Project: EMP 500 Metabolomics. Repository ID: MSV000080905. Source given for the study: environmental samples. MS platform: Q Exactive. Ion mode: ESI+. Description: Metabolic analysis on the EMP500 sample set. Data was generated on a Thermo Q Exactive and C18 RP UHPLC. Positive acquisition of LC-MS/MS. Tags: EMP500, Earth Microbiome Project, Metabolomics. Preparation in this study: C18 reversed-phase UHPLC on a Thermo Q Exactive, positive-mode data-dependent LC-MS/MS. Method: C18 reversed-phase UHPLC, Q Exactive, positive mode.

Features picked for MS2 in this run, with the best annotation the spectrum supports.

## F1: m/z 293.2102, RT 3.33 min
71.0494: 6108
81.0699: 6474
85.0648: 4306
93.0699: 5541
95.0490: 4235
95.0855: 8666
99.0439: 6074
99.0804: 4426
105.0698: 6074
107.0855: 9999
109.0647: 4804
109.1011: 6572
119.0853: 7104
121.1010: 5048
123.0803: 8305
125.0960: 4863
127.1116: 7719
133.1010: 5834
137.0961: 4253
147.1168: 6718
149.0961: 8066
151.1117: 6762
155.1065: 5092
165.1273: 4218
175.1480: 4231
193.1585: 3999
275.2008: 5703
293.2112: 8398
Composition C18H29O3+; not identified further. Likely class: Fatty Acyls.
Peak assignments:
  m/z 293.2112 C18H29O3+ precursor
  m/z 275.2008 C18H27O2+ loss of H2O
  m/z 193.1585 C13H21O+
  m/z 175.1480 C13H19+
  m/z 165.1273 C11H17O+
  m/z 155.1065 C9H15O2+
  m/z 151.1117 C10H15O+
  m/z 149.0961 C10H13O+
  m/z 147.1168 C11H15+
  m/z 137.0961 C9H13O+
  m/z 133.1010 C10H13+
  m/z 127.1116 C8H15O+
  m/z 125.0960 C8H13O+
  m/z 123.0803 C8H11O+
  m/z 121.1010 C9H13+
  m/z 119.0853 C9H11+
  m/z 109.1011 C8H13+
  m/z 109.0647 C7H9O+
  m/z 107.0855 C8H11+
  m/z 105.0698 C8H9+
  m/z 99.0804 C6H11O+
  m/z 99.0439 C5H7O2+
  m/z 95.0855 C7H11+
  m/z 95.0490 C6H7O+
  m/z 93.0699 C7H9+
  m/z 85.0648 C5H9O+
  m/z 81.0699 C6H9+
  m/z 71.0494 C4H7O+

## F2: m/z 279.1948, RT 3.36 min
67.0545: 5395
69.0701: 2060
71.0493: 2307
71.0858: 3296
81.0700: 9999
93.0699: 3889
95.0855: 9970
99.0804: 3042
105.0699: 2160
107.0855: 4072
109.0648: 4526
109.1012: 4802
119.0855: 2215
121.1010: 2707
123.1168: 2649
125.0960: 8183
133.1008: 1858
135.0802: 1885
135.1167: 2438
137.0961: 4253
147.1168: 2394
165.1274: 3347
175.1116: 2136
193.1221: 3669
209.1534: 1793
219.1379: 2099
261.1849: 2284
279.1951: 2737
Composition C17H27O3+; not identified further.
Peak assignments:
  m/z 279.1951 C17H27O3+ precursor
  m/z 261.1849 C17H25O2+ loss of H2O
  m/z 219.1379 C14H19O2+ loss of C3H8O
  m/z 209.1534 C13H21O2+ loss of C4H6O
  m/z 193.1221 C12H17O2+ loss of C5H10O
  m/z 175.1116 C12H15O+
  m/z 165.1274 C11H17O+
  m/z 147.1168 C11H15+
  m/z 137.0961 C9H13O+
  m/z 135.1167 C10H15+
  m/z 135.0802 C9H11O+
  m/z 133.1008 C10H13+
  m/z 125.0960 C8H13O+
  m/z 123.1168 C9H15+
  m/z 121.1010 C9H13+
  m/z 119.0855 C9H11+
  m/z 109.1012 C8H13+
  m/z 109.0648 C7H9O+
  m/z 107.0855 C8H11+
  m/z 105.0699 C8H9+
  m/z 99.0804 C6H11O+
  m/z 95.0855 C7H11+
  m/z 93.0699 C7H9+
  m/z 81.0700 C6H9+
  m/z 71.0858 C5H11+
  m/z 71.0493 C4H7O+
  m/z 69.0701 C5H9+
  m/z 67.0545 C5H7+

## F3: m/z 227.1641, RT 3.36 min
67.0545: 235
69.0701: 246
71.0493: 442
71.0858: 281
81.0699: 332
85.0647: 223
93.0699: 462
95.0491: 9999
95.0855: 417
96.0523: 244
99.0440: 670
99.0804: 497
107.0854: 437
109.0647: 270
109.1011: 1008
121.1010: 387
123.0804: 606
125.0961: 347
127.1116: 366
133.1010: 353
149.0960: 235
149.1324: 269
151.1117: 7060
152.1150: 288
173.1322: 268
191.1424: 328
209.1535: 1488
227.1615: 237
Ion C13H23O3+, likely [M+H]+ of C13H22O3; structure open.
Ranked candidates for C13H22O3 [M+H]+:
  10% tridecane-2,5,8-trione, CCCCCC(=O)CCC(=O)CCC(C)=O
  90% other
Peak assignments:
  m/z 227.1615 C13H23O3+ precursor
  m/z 209.1535 C13H21O2+ loss of H2O
  m/z 151.1117 C10H15O+ loss of C3H8O2
  m/z 123.0804 C8H11O+
  m/z 109.1011 C8H13+
  m/z 107.0854 C8H11+
  m/z 99.0804 C6H11O+
  m/z 99.0440 C5H7O2+
  m/z 95.0855 C7H11+
  m/z 95.0491 C6H7O+
  m/z 93.0699 C7H9+
  m/z 71.0493 C4H7O+

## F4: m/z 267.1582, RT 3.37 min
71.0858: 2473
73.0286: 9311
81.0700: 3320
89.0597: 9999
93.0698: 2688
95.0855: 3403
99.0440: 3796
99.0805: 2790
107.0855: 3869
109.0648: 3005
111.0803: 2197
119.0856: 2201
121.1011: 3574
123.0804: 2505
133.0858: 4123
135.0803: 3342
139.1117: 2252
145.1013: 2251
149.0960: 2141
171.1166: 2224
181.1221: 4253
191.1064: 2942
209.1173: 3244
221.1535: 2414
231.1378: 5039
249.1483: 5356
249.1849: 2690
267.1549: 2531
Ion formula probably C15H23O4+.
Peak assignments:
  m/z 249.1483 C15H21O3+ loss of H2O
  m/z 231.1378 C15H19O2+ loss of 2 H2O
  m/z 221.1535 C14H21O2+ loss of CH2O2
  m/z 209.1173 C12H17O3+ loss of C3H6O
  m/z 191.1064 C12H15O2+ loss of C3H8O2
  m/z 181.1221 C11H17O2+ loss of C4H6O2
  m/z 171.1166 C13H15+ loss of C2H8O4
  m/z 149.0960 C10H13O+
  m/z 145.1013 C11H13+
  m/z 139.1117 C9H15O+
  m/z 135.0803 C9H11O+
  m/z 123.0804 C8H11O+
  m/z 121.1011 C9H13+
  m/z 119.0856 C9H11+
  m/z 111.0803 C7H11O+
  m/z 109.0648 C7H9O+
  m/z 107.0855 C8H11+
  m/z 99.0805 C6H11O+
  m/z 99.0440 C5H7O2+
  m/z 95.0855 C7H11+
  m/z 93.0698 C7H9+
  m/z 81.0700 C6H9+
  m/z 73.0286 C3H5O2+
  m/z 71.0858 C5H11+

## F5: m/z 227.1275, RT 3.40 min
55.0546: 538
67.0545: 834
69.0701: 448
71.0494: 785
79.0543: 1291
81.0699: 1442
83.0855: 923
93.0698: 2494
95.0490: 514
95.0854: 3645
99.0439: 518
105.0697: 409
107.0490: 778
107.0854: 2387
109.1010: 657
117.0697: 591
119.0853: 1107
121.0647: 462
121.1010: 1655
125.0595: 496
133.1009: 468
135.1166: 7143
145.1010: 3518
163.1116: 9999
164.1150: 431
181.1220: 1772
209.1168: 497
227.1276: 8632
Composition C12H19O4+; not identified further.
Peak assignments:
  m/z 227.1276 C12H19O4+ precursor
  m/z 209.1168 C12H17O3+ loss of H2O
  m/z 181.1220 C11H17O2+ loss of CH2O2
  m/z 163.1116 C11H15O+ loss of CH2O2 + H2O
  m/z 145.1010 C11H13+ loss of CH6O4
  m/z 135.1166 C10H15+ loss of C2H4O4
  m/z 133.1009 C10H13+ loss of C2H6O4
  m/z 125.0595 C7H9O2+
  m/z 121.1010 C9H13+
  m/z 121.0647 C8H9O+
  m/z 119.0853 C9H11+
  m/z 117.0697 C9H9+
  m/z 109.1010 C8H13+
  m/z 107.0854 C8H11+
  m/z 107.0490 C7H7O+
  m/z 105.0697 C8H9+
  m/z 99.0439 C5H7O2+
  m/z 95.0854 C7H11+
  m/z 95.0490 C6H7O+
  m/z 93.0698 C7H9+
  m/z 83.0855 C6H11+
  m/z 81.0699 C6H9+
  m/z 79.0543 C6H7+
  m/z 71.0494 C4H7O+
  m/z 69.0701 C5H9+
  m/z 67.0545 C5H7+
  m/z 55.0546 C4H7+

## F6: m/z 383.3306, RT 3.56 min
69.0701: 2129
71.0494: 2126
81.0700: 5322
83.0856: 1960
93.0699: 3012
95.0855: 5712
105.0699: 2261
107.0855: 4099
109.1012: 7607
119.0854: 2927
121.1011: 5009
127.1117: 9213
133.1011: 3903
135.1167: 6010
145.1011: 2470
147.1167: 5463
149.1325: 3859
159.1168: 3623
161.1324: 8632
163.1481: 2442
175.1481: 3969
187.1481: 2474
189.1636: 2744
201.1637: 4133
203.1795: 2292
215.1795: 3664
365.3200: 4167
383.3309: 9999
Composition C27H43O+; not identified further. Likely class: Steroids and steroid derivatives.
Peak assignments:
  m/z 383.3309 C27H43O+ precursor
  m/z 365.3200 C27H41+ loss of H2O
  m/z 215.1795 C16H23+
  m/z 203.1795 C15H23+
  m/z 201.1637 C15H21+
  m/z 189.1636 C14H21+
  m/z 187.1481 C14H19+
  m/z 175.1481 C13H19+
  m/z 163.1481 C12H19+
  m/z 161.1324 C12H17+
  m/z 159.1168 C12H15+
  m/z 149.1325 C11H17+
  m/z 147.1167 C11H15+
  m/z 145.1011 C11H13+
  m/z 135.1167 C10H15+
  m/z 133.1011 C10H13+
  m/z 127.1117 C8H15O+
  m/z 121.1011 C9H13+
  m/z 119.0854 C9H11+
  m/z 109.1012 C8H13+
  m/z 107.0855 C8H11+
  m/z 105.0699 C8H9+
  m/z 95.0855 C7H11+
  m/z 93.0699 C7H9+
  m/z 83.0856 C6H11+
  m/z 81.0700 C6H9+
  m/z 71.0494 C4H7O+
  m/z 69.0701 C5H9+

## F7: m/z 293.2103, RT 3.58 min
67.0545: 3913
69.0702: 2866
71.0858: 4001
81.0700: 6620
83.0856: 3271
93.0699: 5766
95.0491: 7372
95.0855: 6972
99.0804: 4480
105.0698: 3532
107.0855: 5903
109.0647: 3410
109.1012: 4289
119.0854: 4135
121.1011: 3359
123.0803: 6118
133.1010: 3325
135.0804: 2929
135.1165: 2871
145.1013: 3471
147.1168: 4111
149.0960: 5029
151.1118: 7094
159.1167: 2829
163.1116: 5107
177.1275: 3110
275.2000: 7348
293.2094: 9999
Composition C18H29O3+; not identified further. Likely class: Fatty Acyls.
Peak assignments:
  m/z 293.2094 C18H29O3+ precursor
  m/z 275.2000 C18H27O2+ loss of H2O
  m/z 177.1275 C12H17O+
  m/z 163.1116 C11H15O+
  m/z 159.1167 C12H15+
  m/z 151.1118 C10H15O+
  m/z 149.0960 C10H13O+
  m/z 147.1168 C11H15+
  m/z 145.1013 C11H13+
  m/z 135.1165 C10H15+
  m/z 135.0804 C9H11O+
  m/z 133.1010 C10H13+
  m/z 123.0803 C8H11O+
  m/z 121.1011 C9H13+
  m/z 119.0854 C9H11+
  m/z 109.1012 C8H13+
  m/z 109.0647 C7H9O+
  m/z 107.0855 C8H11+
  m/z 105.0698 C8H9+
  m/z 99.0804 C6H11O+
  m/z 95.0855 C7H11+
  m/z 95.0491 C6H7O+
  m/z 93.0699 C7H9+
  m/z 83.0856 C6H11+
  m/z 81.0700 C6H9+
  m/z 71.0858 C5H11+
  m/z 69.0702 C5H9+
  m/z 67.0545 C5H7+

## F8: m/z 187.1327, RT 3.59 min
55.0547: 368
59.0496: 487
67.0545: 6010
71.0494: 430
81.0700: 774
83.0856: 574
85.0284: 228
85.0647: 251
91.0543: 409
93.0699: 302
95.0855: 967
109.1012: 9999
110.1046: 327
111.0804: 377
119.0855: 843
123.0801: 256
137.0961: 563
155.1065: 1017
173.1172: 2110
Ion C10H19O3+, likely [M+H]+ of C10H18O3; structure open.
Ranked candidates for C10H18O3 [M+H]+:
  33% Methyl 9-oxononanoate, COC(=O)CCCCCCCC=O
  67% other
Peak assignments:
  m/z 173.1172 C9H17O3+ loss of CH2
  m/z 155.1065 C9H15O2+ loss of CH4O
  m/z 137.0961 C9H13O+ loss of CH6O2
  m/z 119.0855 C9H11+ loss of CH8O3
  m/z 109.1012 C8H13+ loss of C2H6O3
  m/z 95.0855 C7H11+ loss of C3H8O3
  m/z 91.0543 C7H7+ loss of C3H12O3
  m/z 83.0856 C6H11+
  m/z 81.0700 C6H9+
  m/z 71.0494 C4H7O+
  m/z 67.0545 C5H7+
  m/z 59.0496 C3H7O+

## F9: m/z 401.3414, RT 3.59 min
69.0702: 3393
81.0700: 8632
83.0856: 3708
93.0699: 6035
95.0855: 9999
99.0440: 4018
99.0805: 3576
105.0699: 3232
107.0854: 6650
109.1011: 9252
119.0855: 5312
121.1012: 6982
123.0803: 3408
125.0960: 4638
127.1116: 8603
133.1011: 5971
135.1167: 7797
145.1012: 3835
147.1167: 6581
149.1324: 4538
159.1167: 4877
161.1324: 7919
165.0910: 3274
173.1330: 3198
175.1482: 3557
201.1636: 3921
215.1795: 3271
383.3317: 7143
Ion C27H45O2+, likely [M+H]+ of C27H44O2; structure open. Likely class: Steroids and steroid derivatives.
Peak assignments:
  m/z 383.3317 C27H43O+ loss of H2O
  m/z 215.1795 C16H23+
  m/z 201.1636 C15H21+
  m/z 175.1482 C13H19+
  m/z 173.1330 C13H17+
  m/z 165.0910 C10H13O2+
  m/z 161.1324 C12H17+
  m/z 159.1167 C12H15+
  m/z 149.1324 C11H17+
  m/z 147.1167 C11H15+
  m/z 145.1012 C11H13+
  m/z 135.1167 C10H15+
  m/z 133.1011 C10H13+
  m/z 127.1116 C8H15O+
  m/z 125.0960 C8H13O+
  m/z 123.0803 C8H11O+
  m/z 121.1012 C9H13+
  m/z 119.0855 C9H11+
  m/z 109.1011 C8H13+
  m/z 107.0854 C8H11+
  m/z 105.0699 C8H9+
  m/z 99.0805 C6H11O+
  m/z 99.0440 C5H7O2+
  m/z 95.0855 C7H11+
  m/z 93.0699 C7H9+
  m/z 83.0856 C6H11+
  m/z 81.0700 C6H9+
  m/z 69.0702 C5H9+

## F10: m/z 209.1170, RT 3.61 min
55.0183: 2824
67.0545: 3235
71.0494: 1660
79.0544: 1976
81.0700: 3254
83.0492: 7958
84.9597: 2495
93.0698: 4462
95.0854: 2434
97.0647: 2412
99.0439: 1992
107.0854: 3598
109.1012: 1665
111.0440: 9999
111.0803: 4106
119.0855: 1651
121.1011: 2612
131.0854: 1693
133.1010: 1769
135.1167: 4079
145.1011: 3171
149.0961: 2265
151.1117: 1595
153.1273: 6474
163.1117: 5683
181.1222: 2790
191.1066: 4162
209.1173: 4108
Composition C12H17O3+; not identified further.
Peak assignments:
  m/z 209.1173 C12H17O3+ precursor
  m/z 191.1066 C12H15O2+ loss of H2O
  m/z 181.1222 C11H17O2+ loss of CO
  m/z 163.1117 C11H15O+ loss of CH2O2
  m/z 153.1273 C10H17O+ loss of C2O2
  m/z 151.1117 C10H15O+ loss of C2H2O2
  m/z 149.0961 C10H13O+ loss of C2H4O2
  m/z 145.1011 C11H13+ loss of CH2O2 + H2O
  m/z 135.1167 C10H15+ loss of C2H2O3
  m/z 133.1010 C10H13+ loss of C2H4O3
  m/z 131.0854 C10H11+ loss of C2H6O3
  m/z 121.1011 C9H13+ loss of C3H4O3
  m/z 119.0855 C9H11+ loss of C3H6O3
  m/z 111.0803 C7H11O+ loss of C5H6O2
  m/z 111.0440 C6H7O2+ loss of C6H10O
  m/z 109.1012 C8H13+
  m/z 107.0854 C8H11+
  m/z 99.0439 C5H7O2+
  m/z 97.0647 C6H9O+
  m/z 95.0854 C7H11+
  m/z 93.0698 C7H9+
  m/z 83.0492 C5H7O+
  m/z 81.0700 C6H9+
  m/z 79.0544 C6H7+
  m/z 71.0494 C4H7O+
  m/z 67.0545 C5H7+
  m/z 55.0183 C3H3O+

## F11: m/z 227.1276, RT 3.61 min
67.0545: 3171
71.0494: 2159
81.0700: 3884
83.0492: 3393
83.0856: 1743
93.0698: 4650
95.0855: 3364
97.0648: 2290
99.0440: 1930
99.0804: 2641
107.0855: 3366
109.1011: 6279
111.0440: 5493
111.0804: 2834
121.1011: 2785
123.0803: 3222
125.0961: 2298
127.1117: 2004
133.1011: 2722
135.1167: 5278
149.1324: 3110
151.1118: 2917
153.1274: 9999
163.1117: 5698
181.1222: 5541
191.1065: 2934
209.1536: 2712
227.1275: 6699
Composition C12H19O4+; not identified further.
Peak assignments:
  m/z 227.1275 C12H19O4+ precursor
  m/z 191.1065 C12H15O2+ loss of 2 H2O
  m/z 181.1222 C11H17O2+ loss of CH2O2
  m/z 163.1117 C11H15O+ loss of CH2O2 + H2O
  m/z 153.1274 C10H17O+ loss of C2H2O3
  m/z 151.1118 C10H15O+ loss of C2H4O3
  m/z 149.1324 C11H17+ loss of CH2O4
  m/z 135.1167 C10H15+ loss of C2H4O4
  m/z 133.1011 C10H13+ loss of C2H6O4
  m/z 127.1117 C8H15O+
  m/z 125.0961 C8H13O+
  m/z 123.0803 C8H11O+
  m/z 121.1011 C9H13+
  m/z 111.0804 C7H11O+
  m/z 111.0440 C6H7O2+
  m/z 109.1011 C8H13+
  m/z 107.0855 C8H11+
  m/z 99.0804 C6H11O+
  m/z 99.0440 C5H7O2+
  m/z 97.0648 C6H9O+
  m/z 95.0855 C7H11+
  m/z 93.0698 C7H9+
  m/z 83.0856 C6H11+
  m/z 83.0492 C5H7O+
  m/z 81.0700 C6H9+
  m/z 71.0494 C4H7O+
  m/z 67.0545 C5H7+

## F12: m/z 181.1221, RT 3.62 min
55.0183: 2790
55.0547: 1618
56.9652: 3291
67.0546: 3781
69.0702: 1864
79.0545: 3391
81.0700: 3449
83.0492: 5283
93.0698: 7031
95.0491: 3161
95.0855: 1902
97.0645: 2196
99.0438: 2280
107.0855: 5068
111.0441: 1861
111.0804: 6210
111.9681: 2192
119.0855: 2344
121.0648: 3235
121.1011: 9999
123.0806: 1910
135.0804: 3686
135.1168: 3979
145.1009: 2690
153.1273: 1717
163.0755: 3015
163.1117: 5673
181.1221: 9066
Composition C11H17O2+; not identified further.
Peak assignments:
  m/z 181.1221 C11H17O2+ precursor
  m/z 163.1117 C11H15O+ loss of H2O
  m/z 153.1273 C10H17O+ loss of CO
  m/z 145.1009 C11H13+ loss of 2 H2O
  m/z 135.1168 C10H15+ loss of CH2O2
  m/z 135.0804 C9H11O+ loss of C2H6O
  m/z 123.0806 C8H11O+ loss of C3H6O
  m/z 121.1011 C9H13+ loss of C2H4O2
  m/z 121.0648 C8H9O+ loss of C3H8O
  m/z 119.0855 C9H11+ loss of C2H6O2
  m/z 111.0804 C7H11O+ loss of C4H6O
  m/z 111.0441 C6H7O2+ loss of C5H10
  m/z 107.0855 C8H11+ loss of C3H6O2
  m/z 99.0438 C5H7O2+ loss of C6H10
  m/z 97.0645 C6H9O+ loss of C5H8O
  m/z 95.0855 C7H11+ loss of C4H6O2
  m/z 95.0491 C6H7O+ loss of C5H10O
  m/z 93.0698 C7H9+ loss of C4H8O2
  m/z 83.0492 C5H7O+ loss of C6H10O
  m/z 81.0700 C6H9+
  m/z 79.0545 C6H7+
  m/z 69.0702 C5H9+
  m/z 67.0546 C5H7+
  m/z 55.0547 C4H7+
  m/z 55.0183 C3H3O+

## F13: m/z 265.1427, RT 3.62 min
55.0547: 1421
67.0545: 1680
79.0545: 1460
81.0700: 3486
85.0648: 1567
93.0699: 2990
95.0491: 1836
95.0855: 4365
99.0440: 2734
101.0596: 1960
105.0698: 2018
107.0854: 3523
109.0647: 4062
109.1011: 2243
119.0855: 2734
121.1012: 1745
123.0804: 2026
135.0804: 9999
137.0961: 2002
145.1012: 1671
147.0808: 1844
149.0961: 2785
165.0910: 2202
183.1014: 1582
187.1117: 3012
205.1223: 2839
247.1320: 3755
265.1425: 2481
Composition C15H21O4+; not identified further.
Peak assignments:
  m/z 265.1425 C15H21O4+ precursor
  m/z 247.1320 C15H19O3+ loss of H2O
  m/z 205.1223 C13H17O2+ loss of C2H4O2
  m/z 187.1117 C13H15O+ loss of C2H6O3
  m/z 183.1014 C10H15O3+ loss of C5H6O
  m/z 165.0910 C10H13O2+
  m/z 149.0961 C10H13O+
  m/z 147.0808 C10H11O+
  m/z 145.1012 C11H13+
  m/z 137.0961 C9H13O+
  m/z 135.0804 C9H11O+
  m/z 123.0804 C8H11O+
  m/z 121.1012 C9H13+
  m/z 119.0855 C9H11+
  m/z 109.1011 C8H13+
  m/z 109.0647 C7H9O+
  m/z 107.0854 C8H11+
  m/z 105.0698 C8H9+
  m/z 101.0596 C5H9O2+
  m/z 99.0440 C5H7O2+
  m/z 95.0855 C7H11+
  m/z 95.0491 C6H7O+
  m/z 93.0699 C7H9+
  m/z 85.0648 C5H9O+
  m/z 81.0700 C6H9+
  m/z 79.0545 C6H7+
  m/z 67.0545 C5H7+
  m/z 55.0547 C4H7+

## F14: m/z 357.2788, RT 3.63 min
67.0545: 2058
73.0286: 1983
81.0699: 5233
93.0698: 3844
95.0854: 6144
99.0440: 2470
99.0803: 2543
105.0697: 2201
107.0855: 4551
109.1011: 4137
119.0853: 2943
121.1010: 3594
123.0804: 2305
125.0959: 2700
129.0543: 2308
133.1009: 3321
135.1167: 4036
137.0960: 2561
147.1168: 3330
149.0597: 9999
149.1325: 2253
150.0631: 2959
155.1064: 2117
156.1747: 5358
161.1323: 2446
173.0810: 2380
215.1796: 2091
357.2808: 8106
Composition C24H37O2+; not identified further.
Peak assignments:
  m/z 357.2808 C24H37O2+ precursor
  m/z 215.1796 C16H23+
  m/z 161.1323 C12H17+
  m/z 155.1064 C9H15O2+
  m/z 149.1325 C11H17+
  m/z 149.0597 C9H9O2+
  m/z 147.1168 C11H15+
  m/z 137.0960 C9H13O+
  m/z 135.1167 C10H15+
  m/z 133.1009 C10H13+
  m/z 125.0959 C8H13O+
  m/z 123.0804 C8H11O+
  m/z 121.1010 C9H13+
  m/z 119.0853 C9H11+
  m/z 109.1011 C8H13+
  m/z 107.0855 C8H11+
  m/z 105.0697 C8H9+
  m/z 99.0803 C6H11O+
  m/z 99.0440 C5H7O2+
  m/z 95.0854 C7H11+
  m/z 93.0698 C7H9+
  m/z 81.0699 C6H9+
  m/z 73.0286 C3H5O2+
  m/z 67.0545 C5H7+

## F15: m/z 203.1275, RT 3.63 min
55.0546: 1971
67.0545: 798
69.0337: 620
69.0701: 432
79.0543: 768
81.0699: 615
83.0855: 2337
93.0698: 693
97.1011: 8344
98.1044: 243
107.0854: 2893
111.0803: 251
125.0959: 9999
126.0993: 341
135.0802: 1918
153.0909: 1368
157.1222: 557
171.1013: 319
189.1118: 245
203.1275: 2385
Composition C10H19O4+; not identified further. May be an in-source fragment.
Peak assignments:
  m/z 203.1275 C10H19O4+ precursor
  m/z 157.1222 C9H17O2+ loss of CH2O2
  m/z 153.0909 C9H13O2+ loss of CH6O2
  m/z 135.0802 C9H11O+ loss of CH8O3
  m/z 125.0959 C8H13O+ loss of C2H6O3
  m/z 107.0854 C8H11+ loss of C2H8O4
  m/z 97.1011 C7H13+
  m/z 93.0698 C7H9+
  m/z 83.0855 C6H11+
  m/z 81.0699 C6H9+
  m/z 79.0543 C6H7+
  m/z 69.0701 C5H9+
  m/z 69.0337 C4H5O+
  m/z 67.0545 C5H7+
  m/z 55.0546 C4H7+

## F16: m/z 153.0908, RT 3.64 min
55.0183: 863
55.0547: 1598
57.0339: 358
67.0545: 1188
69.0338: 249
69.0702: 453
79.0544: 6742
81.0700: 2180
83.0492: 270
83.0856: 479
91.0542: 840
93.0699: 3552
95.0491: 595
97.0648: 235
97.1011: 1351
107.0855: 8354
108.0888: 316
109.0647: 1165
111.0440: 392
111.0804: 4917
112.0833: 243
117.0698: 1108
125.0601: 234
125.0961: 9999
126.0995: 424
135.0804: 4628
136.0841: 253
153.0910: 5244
Composition C9H13O2+; not identified further. May be an in-source fragment.
Peak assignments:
  m/z 153.0910 C9H13O2+ precursor
  m/z 135.0804 C9H11O+ loss of H2O
  m/z 125.0961 C8H13O+ loss of CO
  m/z 117.0698 C9H9+ loss of 2 H2O
  m/z 111.0804 C7H11O+ loss of C2H2O
  m/z 109.0647 C7H9O+ loss of C2H4O
  m/z 107.0855 C8H11+ loss of CH2O2
  m/z 97.1011 C7H13+ loss of C2O2
  m/z 95.0491 C6H7O+ loss of C3H6O
  m/z 93.0699 C7H9+ loss of C2H4O2
  m/z 91.0542 C7H7+ loss of C2H6O2
  m/z 83.0856 C6H11+ loss of C3H2O2
  m/z 81.0700 C6H9+ loss of C3H4O2
  m/z 79.0544 C6H7+ loss of C3H6O2
  m/z 69.0702 C5H9+ loss of C4H4O2
  m/z 67.0545 C5H7+ loss of C4H6O2
  m/z 55.0547 C4H7+ loss of C5H6O2
  m/z 55.0183 C3H3O+ loss of C6H10O

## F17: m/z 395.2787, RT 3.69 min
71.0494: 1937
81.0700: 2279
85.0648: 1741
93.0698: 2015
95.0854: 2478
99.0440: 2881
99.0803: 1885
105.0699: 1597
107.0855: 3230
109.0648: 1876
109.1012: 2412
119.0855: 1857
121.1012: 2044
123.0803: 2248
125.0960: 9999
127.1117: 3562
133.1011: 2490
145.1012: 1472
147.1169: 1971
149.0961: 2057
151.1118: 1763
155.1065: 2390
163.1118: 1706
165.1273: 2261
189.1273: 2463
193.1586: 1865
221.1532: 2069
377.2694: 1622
Composition C23H39O5+; not identified further.
Peak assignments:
  m/z 377.2694 C23H37O4+ loss of H2O
  m/z 221.1532 C14H21O2+
  m/z 193.1586 C13H21O+
  m/z 189.1273 C13H17O+
  m/z 165.1273 C11H17O+
  m/z 163.1118 C11H15O+
  m/z 155.1065 C9H15O2+
  m/z 151.1118 C10H15O+
  m/z 149.0961 C10H13O+
  m/z 147.1169 C11H15+
  m/z 145.1012 C11H13+
  m/z 133.1011 C10H13+
  m/z 127.1117 C8H15O+
  m/z 125.0960 C8H13O+
  m/z 123.0803 C8H11O+
  m/z 121.1012 C9H13+
  m/z 119.0855 C9H11+
  m/z 109.1012 C8H13+
  m/z 109.0648 C7H9O+
  m/z 107.0855 C8H11+
  m/z 105.0699 C8H9+
  m/z 99.0803 C6H11O+
  m/z 99.0440 C5H7O2+
  m/z 95.0854 C7H11+
  m/z 93.0698 C7H9+
  m/z 85.0648 C5H9O+
  m/z 81.0700 C6H9+
  m/z 71.0494 C4H7O+

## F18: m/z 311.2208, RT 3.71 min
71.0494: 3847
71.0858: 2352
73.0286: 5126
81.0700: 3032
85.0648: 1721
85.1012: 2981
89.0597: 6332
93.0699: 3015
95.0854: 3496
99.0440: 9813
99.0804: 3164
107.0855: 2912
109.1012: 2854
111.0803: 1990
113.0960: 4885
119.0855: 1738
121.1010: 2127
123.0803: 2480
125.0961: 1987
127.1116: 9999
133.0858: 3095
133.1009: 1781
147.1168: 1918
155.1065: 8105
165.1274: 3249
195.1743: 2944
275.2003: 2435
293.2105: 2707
Ion formula probably C18H31O4+.
Peak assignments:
  m/z 293.2105 C18H29O3+ loss of H2O
  m/z 275.2003 C18H27O2+ loss of 2 H2O
  m/z 195.1743 C13H23O+
  m/z 165.1274 C11H17O+
  m/z 155.1065 C9H15O2+
  m/z 147.1168 C11H15+
  m/z 133.1009 C10H13+
  m/z 127.1116 C8H15O+
  m/z 125.0961 C8H13O+
  m/z 123.0803 C8H11O+
  m/z 121.1010 C9H13+
  m/z 119.0855 C9H11+
  m/z 113.0960 C7H13O+
  m/z 111.0803 C7H11O+
  m/z 109.1012 C8H13+
  m/z 107.0855 C8H11+
  m/z 99.0804 C6H11O+
  m/z 99.0440 C5H7O2+
  m/z 95.0854 C7H11+
  m/z 93.0699 C7H9+
  m/z 85.1012 C6H13+
  m/z 85.0648 C5H9O+
  m/z 81.0700 C6H9+
  m/z 73.0286 C3H5O2+
  m/z 71.0858 C5H11+
  m/z 71.0494 C4H7O+

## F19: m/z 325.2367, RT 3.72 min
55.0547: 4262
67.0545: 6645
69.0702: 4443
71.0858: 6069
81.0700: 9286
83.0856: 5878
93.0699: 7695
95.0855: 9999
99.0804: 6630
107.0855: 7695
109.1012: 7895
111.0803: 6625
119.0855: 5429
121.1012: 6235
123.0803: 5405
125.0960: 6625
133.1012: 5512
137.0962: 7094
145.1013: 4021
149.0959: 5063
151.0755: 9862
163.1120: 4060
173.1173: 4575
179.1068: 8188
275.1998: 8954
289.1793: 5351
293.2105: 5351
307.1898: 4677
Composition C19H33O4+; not identified further.
Peak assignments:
  m/z 293.2105 C18H29O3+ loss of CH4O
  m/z 275.1998 C18H27O2+ loss of CH6O2
  m/z 179.1068 C11H15O2+
  m/z 173.1173 C9H17O3+
  m/z 163.1120 C11H15O+
  m/z 151.0755 C9H11O2+
  m/z 149.0959 C10H13O+
  m/z 145.1013 C11H13+
  m/z 137.0962 C9H13O+
  m/z 133.1012 C10H13+
  m/z 125.0960 C8H13O+
  m/z 123.0803 C8H11O+
  m/z 121.1012 C9H13+
  m/z 119.0855 C9H11+
  m/z 111.0803 C7H11O+
  m/z 109.1012 C8H13+
  m/z 107.0855 C8H11+
  m/z 99.0804 C6H11O+
  m/z 95.0855 C7H11+
  m/z 93.0699 C7H9+
  m/z 83.0856 C6H11+
  m/z 81.0700 C6H9+
  m/z 71.0858 C5H11+
  m/z 69.0702 C5H9+
  m/z 67.0545 C5H7+
  m/z 55.0547 C4H7+

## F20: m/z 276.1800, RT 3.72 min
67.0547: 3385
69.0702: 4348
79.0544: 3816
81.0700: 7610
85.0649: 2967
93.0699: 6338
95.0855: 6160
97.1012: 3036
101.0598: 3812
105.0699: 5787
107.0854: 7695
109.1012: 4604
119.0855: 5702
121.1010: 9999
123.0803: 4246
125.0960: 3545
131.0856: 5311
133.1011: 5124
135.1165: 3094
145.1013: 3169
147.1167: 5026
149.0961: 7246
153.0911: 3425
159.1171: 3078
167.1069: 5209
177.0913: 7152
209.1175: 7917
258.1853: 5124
Ion C13H26NO5+, likely [M+NH4]+ of C13H22O5; structure open.
Ranked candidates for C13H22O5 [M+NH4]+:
  12% dimethyl 6-oxoundecanedioate, COC(=O)CCCCC(=O)CCCCC(=O)OC
  88% other
Peak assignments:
  m/z 209.1175 C12H17O3+ loss of CH9NO2
  m/z 177.0913 C11H13O2+ loss of C2H13NO3
  m/z 167.1069 C10H15O2+
  m/z 159.1171 C12H15+
  m/z 149.0961 C10H13O+
  m/z 147.1167 C11H15+
  m/z 145.1013 C11H13+
  m/z 135.1165 C10H15+
  m/z 133.1011 C10H13+
  m/z 131.0856 C10H11+
  m/z 125.0960 C8H13O+
  m/z 123.0803 C8H11O+
  m/z 121.1010 C9H13+
  m/z 119.0855 C9H11+
  m/z 109.1012 C8H13+
  m/z 107.0854 C8H11+
  m/z 105.0699 C8H9+
  m/z 101.0598 C5H9O2+
  m/z 97.1012 C7H13+
  m/z 95.0855 C7H11+
  m/z 93.0699 C7H9+
  m/z 85.0649 C5H9O+
  m/z 81.0700 C6H9+
  m/z 79.0544 C6H7+
  m/z 69.0702 C5H9+
  m/z 67.0547 C5H7+

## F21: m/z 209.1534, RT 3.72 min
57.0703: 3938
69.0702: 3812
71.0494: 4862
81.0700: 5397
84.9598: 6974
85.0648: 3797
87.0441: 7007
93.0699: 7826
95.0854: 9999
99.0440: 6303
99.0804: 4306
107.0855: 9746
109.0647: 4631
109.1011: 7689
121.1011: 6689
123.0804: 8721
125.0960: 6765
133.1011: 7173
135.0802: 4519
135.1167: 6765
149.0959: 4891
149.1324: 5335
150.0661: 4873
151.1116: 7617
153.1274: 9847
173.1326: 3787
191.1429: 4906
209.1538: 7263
Composition C13H21O2+; not identified further.
Peak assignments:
  m/z 209.1538 C13H21O2+ precursor
  m/z 191.1429 C13H19O+ loss of H2O
  m/z 173.1326 C13H17+ loss of 2 H2O
  m/z 153.1274 C10H17O+ loss of C3H4O
  m/z 151.1116 C10H15O+ loss of C3H6O
  m/z 149.1324 C11H17+ loss of C2H4O2
  m/z 149.0959 C10H13O+ loss of C3H8O
  m/z 135.1167 C10H15+ loss of C3H6O2
  m/z 135.0802 C9H11O+ loss of C4H10O
  m/z 133.1011 C10H13+ loss of C3H8O2
  m/z 125.0960 C8H13O+ loss of C5H8O
  m/z 123.0804 C8H11O+ loss of C5H10O
  m/z 121.1011 C9H13+ loss of C4H8O2
  m/z 109.1011 C8H13+
  m/z 109.0647 C7H9O+
  m/z 107.0855 C8H11+
  m/z 99.0804 C6H11O+
  m/z 99.0440 C5H7O2+
  m/z 95.0854 C7H11+
  m/z 93.0699 C7H9+
  m/z 87.0441 C4H7O2+
  m/z 85.0648 C5H9O+
  m/z 81.0700 C6H9+
  m/z 71.0494 C4H7O+
  m/z 69.0702 C5H9+
  m/z 57.0703 C4H9+

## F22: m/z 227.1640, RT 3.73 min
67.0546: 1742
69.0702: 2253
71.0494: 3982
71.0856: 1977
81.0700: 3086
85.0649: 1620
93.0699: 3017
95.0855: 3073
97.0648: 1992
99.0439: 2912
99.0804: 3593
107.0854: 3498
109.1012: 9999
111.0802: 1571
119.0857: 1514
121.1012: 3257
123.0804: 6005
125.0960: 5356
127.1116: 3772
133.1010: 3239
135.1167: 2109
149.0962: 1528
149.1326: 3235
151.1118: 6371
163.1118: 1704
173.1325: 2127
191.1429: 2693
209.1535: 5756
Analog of 7-methylidene-10-oxo-4-propan-2-ylundec-5-enoic acid (C=C(C=CC(CCC(=O)O)C(C)C)CCC(C)=O); mass difference -26.0157, -C2H2. (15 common, 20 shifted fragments) Ion C13H23O3+, neutral C13H22O3. Treat the relationship as a lead only.
Peak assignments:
  m/z 209.1535 C13H21O2+ loss of H2O
  m/z 191.1429 C13H19O+ loss of 2 H2O
  m/z 173.1325 C13H17+ loss of 3 H2O
  m/z 163.1118 C11H15O+ loss of C2H8O2
  m/z 151.1118 C10H15O+ loss of C3H8O2
  m/z 149.1326 C11H17+ loss of C2H6O3
  m/z 149.0962 C10H13O+ loss of C3H10O2
  m/z 135.1167 C10H15+ loss of C3H8O3
  m/z 133.1010 C10H13+ loss of C3H10O3
  m/z 127.1116 C8H15O+
  m/z 123.0804 C8H11O+
  m/z 121.1012 C9H13+
  m/z 119.0857 C9H11+
  m/z 111.0802 C7H11O+
  m/z 109.1012 C8H13+
  m/z 107.0854 C8H11+
  m/z 99.0439 C5H7O2+
  m/z 97.0648 C6H9O+
  m/z 95.0855 C7H11+
  m/z 93.0699 C7H9+
  m/z 85.0649 C5H9O+
  m/z 81.0700 C6H9+
  m/z 71.0494 C4H7O+
  m/z 69.0702 C5H9+
  m/z 67.0546 C5H7+
